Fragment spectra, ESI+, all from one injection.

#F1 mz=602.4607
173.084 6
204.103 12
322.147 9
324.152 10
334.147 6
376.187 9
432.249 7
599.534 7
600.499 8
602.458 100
No confident match or formula. Retention time: 14.3 min.

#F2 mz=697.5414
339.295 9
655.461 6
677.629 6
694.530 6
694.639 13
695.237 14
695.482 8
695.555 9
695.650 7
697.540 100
No annotation. Retention time: 13.5 min.

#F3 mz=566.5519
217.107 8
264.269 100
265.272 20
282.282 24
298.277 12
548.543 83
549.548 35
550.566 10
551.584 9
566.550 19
Head-group and chain ions give ceramide: Cer 18:1;O2/18:0, C36H71NO3, [M+H]+. Retention time: 12.2 min.
Peak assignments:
- 264.269 C18H34N+
- 298.277 C18H36NO2+
- 548.543 C36H70NO2+
- 566.550 C36H72NO3+ precursor

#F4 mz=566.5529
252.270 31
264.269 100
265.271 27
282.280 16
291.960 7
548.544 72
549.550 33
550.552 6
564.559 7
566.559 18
Fragments are those of a ceramide. Mass fits Cer 18:1;O2/18:0, C36H71NO3, as [M+H]+. Retention time: 12.2 min.
Peak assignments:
- 252.270 C17H34N+
- 264.269 C18H34N+
- 282.280 C18H36NO+
- 548.544 C36H70NO2+

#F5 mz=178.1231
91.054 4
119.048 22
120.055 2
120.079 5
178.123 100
Ion C11H16NO+, likely [M+H]+ of C11H15NO; structure open. Retention time: 14.7 min.
Peak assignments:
- 91.054 C7H7+
- 119.048 C8H7O+
- 120.079 C8H10N+
- 178.123 C11H16NO+ precursor

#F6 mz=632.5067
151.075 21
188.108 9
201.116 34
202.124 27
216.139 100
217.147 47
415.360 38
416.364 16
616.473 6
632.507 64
Unknown. Retention time: 14.1 min.

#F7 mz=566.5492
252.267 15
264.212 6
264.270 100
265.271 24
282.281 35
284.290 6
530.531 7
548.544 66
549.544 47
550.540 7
Level 3: Cer 18:1;O2/18:0 | C36H71NO3 | [M+H]+. Retention time: 12.1 min.
Peak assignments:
- 252.267 C17H34N+
- 264.270 C18H34N+
- 282.281 C18H36NO+
- 530.531 C36H68NO+
- 548.544 C36H70NO2+

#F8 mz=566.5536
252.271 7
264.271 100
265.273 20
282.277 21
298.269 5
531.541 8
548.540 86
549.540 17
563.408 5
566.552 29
Lipid: Cer 18:1;O2/18:0 (C36H71NO3, [M+H]+). Double-bond positions are not determined. Retention time: 12.2 min.
Peak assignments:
- 252.271 C17H34N+
- 264.271 C18H34N+
- 282.277 C18H36NO+
- 548.540 C36H70NO2+
- 566.552 C36H72NO3+ precursor

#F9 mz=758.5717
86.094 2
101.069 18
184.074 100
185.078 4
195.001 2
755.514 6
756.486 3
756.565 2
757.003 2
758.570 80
Level 3: PC 34:2 | C42H80NO8P | [M+H]+. Retention time: 12.4 min.

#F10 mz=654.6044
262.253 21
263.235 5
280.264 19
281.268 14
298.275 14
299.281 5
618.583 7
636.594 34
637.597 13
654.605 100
Ion C40H80NO5+, likely [M+H]+ of C40H79NO5; structure open. Likely class: Sphingolipids. Retention time: 12.4 min.
Peak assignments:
- 262.253 C18H32N+
- 263.235 C18H31O+
- 280.264 C18H34NO+
- 298.275 C18H36NO2+
- 618.583 C40H76NO3+
- 636.594 C40H78NO4+
- 654.605 C40H80NO5+ precursor

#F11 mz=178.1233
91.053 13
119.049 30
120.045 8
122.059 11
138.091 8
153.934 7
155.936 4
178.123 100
Ion C11H16NO+, likely [M+H]+ of C11H15NO; structure open. Retention time: 12.6 min.
Peak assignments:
- 91.053 C7H7+
- 119.049 C8H7O+
- 120.045 C7H6NO+
- 122.059 C7H8NO+
- 138.091 C8H12NO+
- 178.123 C11H16NO+ precursor

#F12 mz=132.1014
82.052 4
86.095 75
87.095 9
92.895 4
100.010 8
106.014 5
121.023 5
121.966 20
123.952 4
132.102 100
Ion C6H14NO2+, likely [M+H]+ of C6H13NO2; structure open. Likely class: Carboxylic acids and derivatives. Retention time: 12.5 min.
Structure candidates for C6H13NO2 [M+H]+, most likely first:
- Leucine, CC(C)CC(N)C(=O)O (0.26)
- Isoleucine, CCC(C)C(N)C(=O)O (0.04)
- other (0.70)
Peak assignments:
- 86.095 C5H12N+
- 132.102 C6H14NO2+ precursor

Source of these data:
Mass spectrometer: maXis
Run details: run type: blank; method: reverse phase C18, ESI positive, maXis Impact HD
Study: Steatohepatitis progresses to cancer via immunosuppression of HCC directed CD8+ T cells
